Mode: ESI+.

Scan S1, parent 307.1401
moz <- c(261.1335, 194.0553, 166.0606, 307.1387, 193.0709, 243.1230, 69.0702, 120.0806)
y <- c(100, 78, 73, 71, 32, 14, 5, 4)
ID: C14H19N4O4+; most likely C14H18N4O4 as [M+H]+. No structure assigned. Class: Carboxylic acids and derivatives. RT 2.0 min.
Peaks:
  307.1387 precursor
  261.1335 C13H17N4O2+ (loss of CH2O2)
  243.1230 C13H15N4O+ (loss of CH2O2 + H2O)
  194.0553 C8H8N3O3+ (loss of C6H11NO)
  166.0606 C7H8N3O2+ (loss of C7H11NO2)
  120.0806 C8H10N+ (loss of C6H9N3O4)
  69.0702 C5H9+
Structure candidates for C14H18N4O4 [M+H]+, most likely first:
  CCC(C)C(NC(=O)c1cc(C)c2c(=O)[nH][nH]c2n1)C(=O)O (in silico) (0.14)
  none of these (0.86)

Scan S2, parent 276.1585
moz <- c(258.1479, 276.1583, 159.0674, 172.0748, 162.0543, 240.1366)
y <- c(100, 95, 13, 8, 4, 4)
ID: C16H22NO3+; most likely C16H21NO3 as [M+H]+. No structure assigned. Class: Quinolines and derivatives. RT 2.1 min.
Peaks:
  276.1583 precursor
  258.1479 C16H20NO2+ (loss of H2O)
  172.0748 C11H10NO+ (loss of C5H12O2)
  162.0543 C9H8NO2+ (loss of C7H14O)
  159.0674 C10H9NO+•

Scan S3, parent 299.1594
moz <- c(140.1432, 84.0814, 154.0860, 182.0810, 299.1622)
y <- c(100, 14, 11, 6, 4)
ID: Level 4: C14H22N2O5 | [M+H]+. RT 2.1 min.
Peaks:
  299.1622 precursor
  182.0810 C9H12NO3+ (loss of C5H11NO2)
  154.0860 C8H12NO2+ (loss of C6H11NO3)
  140.1432 C9H18N+ (loss of C5H5NO5)
  84.0814 C5H10N+

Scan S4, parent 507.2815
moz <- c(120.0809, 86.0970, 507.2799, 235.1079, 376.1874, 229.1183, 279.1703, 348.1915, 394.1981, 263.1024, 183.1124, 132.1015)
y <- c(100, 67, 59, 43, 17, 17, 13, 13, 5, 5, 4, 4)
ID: C25H39N4O7+; most likely C25H38N4O7 as [M+H]+. No structure assigned. Class: Polypeptides. RT 2.1 min.
Peaks:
  507.2799 precursor
  394.1981 C19H28N3O6+ (loss of C6H11NO)
  376.1874 C19H26N3O5+ (loss of C6H13NO2)
  348.1915 C18H26N3O4+ (loss of C7H13NO3)
  279.1703 C15H23N2O3+
  263.1024 C13H15N2O4+
  235.1079 C12H15N2O3+
  229.1183 C10H17N2O4+
  183.1124 C9H15N2O2+
  132.1015 C6H14NO2+
  120.0809 C8H10N+
  86.0970 C5H12N+

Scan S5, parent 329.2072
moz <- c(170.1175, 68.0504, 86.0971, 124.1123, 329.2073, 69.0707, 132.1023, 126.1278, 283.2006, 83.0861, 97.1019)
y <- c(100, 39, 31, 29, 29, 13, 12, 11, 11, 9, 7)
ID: C16H29N2O5+; most likely C16H28N2O5 as [M+H]+. No structure assigned. Class: Carboxylic acids and derivatives. RT 2.1 min.
Peaks:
  329.2073 precursor
  283.2006 C15H27N2O3+ (loss of CH2O2)
  170.1175 C9H16NO2+ (loss of C7H13NO3)
  132.1023 C6H14NO2+ (loss of C10H15NO3)
  126.1278 C8H16N+
  124.1123 C8H14N+
  97.1019 C7H13+
  86.0971 C5H12N+
  83.0861 C6H11+
  69.0707 C5H9+
  68.0504 C4H6N+

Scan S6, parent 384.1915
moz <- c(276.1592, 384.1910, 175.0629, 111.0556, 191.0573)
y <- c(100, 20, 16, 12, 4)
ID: Ion formula probably C21H26N3O4+. RT 2.2 min.
Peaks:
  384.1910 precursor
  276.1592 C16H22NO3+ (loss of C5H4N2O)
  175.0629 C10H9NO2+•
  111.0556 C5H7N2O+

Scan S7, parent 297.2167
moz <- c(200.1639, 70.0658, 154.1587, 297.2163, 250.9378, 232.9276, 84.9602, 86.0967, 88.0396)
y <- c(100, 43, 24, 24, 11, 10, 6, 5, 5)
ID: Composition C16H29N2O3+; not identified further. RT 2.3 min.
Peaks:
  297.2163 precursor
  200.1639 C11H22NO2+ (loss of C5H7NO)
  154.1587 C10H20N+ (loss of C6H9NO3)
  88.0396 C3H6NO2+
  86.0967 C5H12N+
  70.0658 C4H8N+

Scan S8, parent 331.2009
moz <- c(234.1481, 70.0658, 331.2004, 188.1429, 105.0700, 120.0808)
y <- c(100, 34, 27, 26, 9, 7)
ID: Composition C19H27N2O3+; not identified further. Class: Carboxylic acids and derivatives. RT 2.3 min.
Peaks:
  331.2004 precursor
  234.1481 C14H20NO2+ (loss of C5H7NO)
  188.1429 C13H18N+ (loss of C6H9NO3)
  120.0808 C8H10N+
  105.0700 C8H9+
  70.0658 C4H8N+

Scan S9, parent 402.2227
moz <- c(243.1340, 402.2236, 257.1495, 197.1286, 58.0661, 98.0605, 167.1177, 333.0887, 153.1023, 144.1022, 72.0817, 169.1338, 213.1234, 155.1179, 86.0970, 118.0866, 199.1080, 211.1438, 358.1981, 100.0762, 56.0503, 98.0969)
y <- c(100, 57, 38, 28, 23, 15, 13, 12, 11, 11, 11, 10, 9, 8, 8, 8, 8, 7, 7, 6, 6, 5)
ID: C18H32N3O7+; most likely C18H31N3O7 as [M+H]+. No structure assigned. Class: Carboxylic acids and derivatives. RT 2.3 min.
Peaks:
  402.2236 precursor
  358.1981 C16H28N3O6+ (loss of C2H4O)
  257.1495 C12H21N2O4+ (loss of C6H11NO3)
  243.1340 C11H19N2O4+ (loss of C7H13NO3)
  213.1234 C10H17N2O3+ (loss of C8H15NO4)
  211.1438 C11H19N2O2+ (loss of C7H13NO5)
  199.1080 C9H15N2O3+
  197.1286 C10H17N2O2+
  169.1338 C9H17N2O+
  167.1177 C9H15N2O+
  155.1179 C8H15N2O+
  153.1023 C8H13N2O+
  144.1022 C7H14NO2+
  118.0866 C5H12NO2+
  100.0762 C5H10NO+
  98.0969 C6H12N+
  98.0605 C5H8NO+
  86.0970 C5H12N+
  72.0817 C4H10N+
  58.0661 C3H8N+
  56.0503 C3H6N+

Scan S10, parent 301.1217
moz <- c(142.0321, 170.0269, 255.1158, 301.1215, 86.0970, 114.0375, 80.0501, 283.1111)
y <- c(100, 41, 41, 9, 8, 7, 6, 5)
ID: C13H21N2O4S+; most likely C13H20N2O4S as [M+H]+. No structure assigned. RT 2.3 min.
Peaks:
  301.1215 precursor
  283.1111 C13H19N2O3S+ (loss of H2O)
  255.1158 C12H19N2O2S+ (loss of CH2O2)
  170.0269 C7H8NO2S+ (loss of C6H13NO2)
  142.0321 C6H8NOS+ (loss of C7H13NO3)
  114.0375 C5H8NS+ (loss of C8H13NO4)
  86.0970 C5H12N+
  80.0501 C5H6N+

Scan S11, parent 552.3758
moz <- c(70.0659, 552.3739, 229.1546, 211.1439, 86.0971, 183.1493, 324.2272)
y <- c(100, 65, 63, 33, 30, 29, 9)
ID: C28H50N5O6+; most likely C28H49N5O6 as [M+H]+. No structure assigned. Class: Carboxylic acids and derivatives. RT 2.3 min.
Peaks:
  552.3739 precursor
  324.2272 C17H30N3O3+
  229.1546 C11H21N2O3+
  211.1439 C11H19N2O2+
  183.1493 C10H19N2O+
  86.0971 C5H12N+
  70.0659 C4H8N+
Structure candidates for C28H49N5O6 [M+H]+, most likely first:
  CC(C)CC(N)C(=O)N1CCCC1C(=O)NC(CC(C)C)C(=O)N1CCCC1C(=O)NC(CC(C)C)C(=O)O (0.22)
  CCC(C)C(N)C(=O)N1CCCC1C(=O)NC(C(=O)N1CCCC1C(=O)NC(C(=O)O)C(C)CC)C(C)CC (in silico) (0.14)
  none of these (0.64)

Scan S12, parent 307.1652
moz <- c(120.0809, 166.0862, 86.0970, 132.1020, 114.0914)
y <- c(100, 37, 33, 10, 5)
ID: C16H23N2O4+; most likely C16H22N2O4 as [M+H]+. No structure assigned. Class: Carboxylic acids and derivatives. RT 2.3 min.
Peaks:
  166.0862 C9H12NO2+ (loss of C7H11NO2)
  132.1020 C6H14NO2+ (loss of C10H9NO2)
  120.0809 C8H10N+ (loss of C8H13NO4)
  114.0914 C6H12NO+ (loss of C10H11NO3)
  86.0970 C5H12N+

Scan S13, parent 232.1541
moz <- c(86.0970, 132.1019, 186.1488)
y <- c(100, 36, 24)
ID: Composition C11H22NO4+; not identified further. Class: Carboxylic acids and derivatives. RT 2.3 min.
Peaks:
  186.1488 C10H20NO2+ (loss of CH2O2)
  132.1019 C6H14NO2+ (loss of C5H8O2)
  86.0970 C5H12N+ (loss of C6H10O4)

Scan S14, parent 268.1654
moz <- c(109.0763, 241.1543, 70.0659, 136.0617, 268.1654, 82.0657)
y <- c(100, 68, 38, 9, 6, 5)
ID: C13H22N3O3+; most likely C13H21N3O3 as [M+H]+. No structure assigned. Class: Carboxylic acids and derivatives. RT 2.4 min.
Peaks:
  268.1654 precursor
  241.1543 C12H21N2O3+ (loss of HCN)
  109.0763 C6H9N2+ (loss of C7H13NO3)
  82.0657 C5H8N+ (loss of C8H14N2O3)
  70.0659 C4H8N+ (loss of C9H14N2O3)
Structure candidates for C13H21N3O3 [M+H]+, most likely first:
  CC(C)CC(NC(=O)C1CCCN1CC#N)C(=O)O (in silico) (0.13)
  none of these (0.87)

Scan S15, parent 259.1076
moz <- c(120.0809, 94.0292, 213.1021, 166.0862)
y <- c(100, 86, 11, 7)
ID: C14H15N2O3+; most likely C14H14N2O3 as [M+H]+. No structure assigned. Class: Carboxylic acids and derivatives. RT 2.4 min.
Peaks:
  213.1021 C13H13N2O+ (loss of CH2O2)
  166.0862 C9H12NO2+ (loss of C5H3NO)
  120.0809 C8H10N+ (loss of C6H5NO3)
  94.0292 C5H4NO+ (loss of C9H11NO2)
Structure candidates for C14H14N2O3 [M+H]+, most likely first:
  3-phenyl-2-(1H-pyrrole-2-carbonylamino)propanoic acid, O=C(NC(Cc1ccccc1)C(=O)O)c1ccc[nH]1 (in silico) (0.22)
  none of these (0.78)

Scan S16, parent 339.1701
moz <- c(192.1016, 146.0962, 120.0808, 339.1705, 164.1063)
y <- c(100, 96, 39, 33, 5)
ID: Composition C20H23N2O3+; not identified further. Class: Carboxylic acids and derivatives. RT 2.4 min.
Peaks:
  339.1705 precursor
  192.1016 C11H14NO2+ (loss of C9H9NO)
  164.1063 C10H14NO+ (loss of C10H9NO2)
  146.0962 C10H12N+ (loss of C10H11NO3)
  120.0808 C8H10N+
Structure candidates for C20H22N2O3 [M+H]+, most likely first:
  CC(NC(Cc1ccccc1)C(=O)O)C(=O)N1CCc2ccccc21 (in silico) (0.13)
  none of these (0.87)

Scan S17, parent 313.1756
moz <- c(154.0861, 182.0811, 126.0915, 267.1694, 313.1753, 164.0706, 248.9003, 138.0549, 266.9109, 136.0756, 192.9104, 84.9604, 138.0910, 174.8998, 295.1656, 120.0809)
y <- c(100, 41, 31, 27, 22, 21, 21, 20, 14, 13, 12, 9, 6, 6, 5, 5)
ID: C15H25N2O5+; most likely C15H24N2O5 as [M+H]+. No structure assigned. RT 2.4 min.
Peaks:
  313.1753 precursor
  295.1656 C15H23N2O4+ (loss of H2O)
  267.1694 C14H23N2O3+ (loss of CH2O2)
  182.0811 C9H12NO3+ (loss of C6H13NO2)
  164.0706 C9H10NO2+ (loss of C6H15NO3)
  154.0861 C8H12NO2+ (loss of C7H13NO3)
  138.0910 C8H12NO+ (loss of C7H13NO4)
  138.0549 C7H8NO2+ (loss of C8H17NO3)
  136.0756 C8H10NO+ (loss of C7H15NO4)
  126.0915 C7H12NO+ (loss of C8H13NO4)
  120.0809 C8H10N+ (loss of C7H15NO5)

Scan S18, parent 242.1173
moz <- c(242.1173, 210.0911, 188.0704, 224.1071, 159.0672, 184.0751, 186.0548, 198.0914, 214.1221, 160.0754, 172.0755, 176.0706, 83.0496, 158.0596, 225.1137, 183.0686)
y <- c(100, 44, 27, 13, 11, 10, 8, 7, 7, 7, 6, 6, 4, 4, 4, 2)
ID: Composition C15H16NO2+; not identified further. RT 2.5 min.
Peaks:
  242.1173 precursor
  224.1071 C15H14NO+ (loss of H2O)
  214.1221 C14H16NO+ (loss of CO)
  210.0911 C14H12NO+ (loss of CH4O)
  198.0914 C13H12NO+ (loss of C2H4O)
  188.0704 C11H10NO2+ (loss of C4H6)
  186.0548 C11H8NO2+ (loss of C4H8)
  184.0751 C12H10NO+ (loss of C3H6O)
  176.0706 C10H10NO2+ (loss of C5H6)
  172.0755 C11H10NO+ (loss of C4H6O)
  160.0754 C10H10NO+ (loss of C5H6O)
  159.0672 C10H9NO+•
  158.0596 C10H8NO+ (loss of C5H8O)
  83.0496 C5H7O+ (loss of C10H9NO)

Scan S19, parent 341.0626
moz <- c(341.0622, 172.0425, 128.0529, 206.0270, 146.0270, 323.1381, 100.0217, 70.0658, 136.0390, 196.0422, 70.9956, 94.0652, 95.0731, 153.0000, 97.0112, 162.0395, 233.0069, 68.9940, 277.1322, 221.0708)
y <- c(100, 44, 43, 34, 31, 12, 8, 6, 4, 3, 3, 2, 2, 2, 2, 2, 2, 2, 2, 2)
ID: C14H17N2O4S2+; most likely C14H16N2O4S2 as [M+H]+. No structure assigned. Class: Carboxylic acids and derivatives. RT 2.5 min.
Peaks:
  341.0622 precursor
  221.0708 C14H9N2O+ (loss of H8O3S2)
  206.0270 C10H8NO2S+ (loss of C4H9NO2S)
  196.0422 C9H10NO2S+ (loss of C5H7NO2S)
  172.0425 C7H10NO2S+ (loss of C7H7NO2S)
  153.0000 C7H5O2S+ (loss of C7H12N2O2S)
  146.0270 C5H8NO2S+ (loss of C9H9NO2S)
  136.0390 C7H6NO2+
  128.0529 C6H10NS+
  100.0217 C4H6NS+
  97.0112 C5H5S+
  94.0652 C6H8N+
  70.9956 C3H3S+
  70.0658 C4H8N+

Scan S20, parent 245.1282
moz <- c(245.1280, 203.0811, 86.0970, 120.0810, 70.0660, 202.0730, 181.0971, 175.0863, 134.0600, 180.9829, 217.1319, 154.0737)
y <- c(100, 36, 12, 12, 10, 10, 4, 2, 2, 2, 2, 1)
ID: Composition C14H17N2O2+; not identified further. Class: Carboxylic acids and derivatives. RT 2.5 min.
Peaks:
  245.1280 precursor
  203.0811 C11H11N2O2+ (loss of C3H6)
  202.0730 C11H10N2O2+•
  181.0971 C9H13N2O2+ (loss of C5H4)
  175.0863 C10H11N2O+ (loss of C4H6O)
  134.0600 C8H8NO+ (loss of C6H9NO)
  120.0810 C8H10N+ (loss of C6H7NO2)
  86.0970 C5H12N+ (loss of C9H5NO2)
  70.0660 C4H8N+ (loss of C10H9NO2)

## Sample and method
MS platform: Q Exactive Focus
Preparation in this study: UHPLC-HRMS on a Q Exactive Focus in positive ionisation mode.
Sample: method: UHPLC-HRMS Q Exactive Focus positive mode; run type: pooled QC
Title: PA M1 PA14 dataset workshop material
MassIVE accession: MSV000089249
